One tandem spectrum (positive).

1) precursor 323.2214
55.0186 614 C3H3O+
55.0550 247 C4H7+
67.0551 341 C5H7+
69.0705 887 C5H9+
79.0549 370 C6H7+
81.0705 503 C6H9+
83.0498 293 C5H7O+
91.0546 246 C7H7+
93.0704 999 C7H9+
95.0860 291 C7H11+
97.0652 279 C6H9O+
101.0601 685 C5H9O2+
105.0703 239 C8H9+
107.0495 236 C7H7O+
107.0857 326 C8H11+
111.0445 486 C6H7O2+
119.0858 240 C9H11+
121.0287 617 C7H5O2+
121.1015 250 C9H13+
129.0547 856 C6H9O3+
135.0806 575 C9H11O+
137.0597 337 C8H9O2+
139.0753 509 C8H11O2+
139.1118 614 C9H15O+
151.0753 417 C9H11O2+
153.0915 226 C9H13O2+
161.1324 267 C12H17+
167.0700 326 C9H11O3+
245.1893 305
249.0906 268
252.0778 526
267.1012 283
273.1853 542 C18H25O2+
291.1945 455
305.2108 269 C19H29O3+
323.2207 403 precursor
-> Composition C19H31O4+; not identified further. Observed at 252 s.

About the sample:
Instrument: Q Exactive
Sample: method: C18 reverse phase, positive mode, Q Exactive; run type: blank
Project: ONR Primary - Stool and Plasma
Tags: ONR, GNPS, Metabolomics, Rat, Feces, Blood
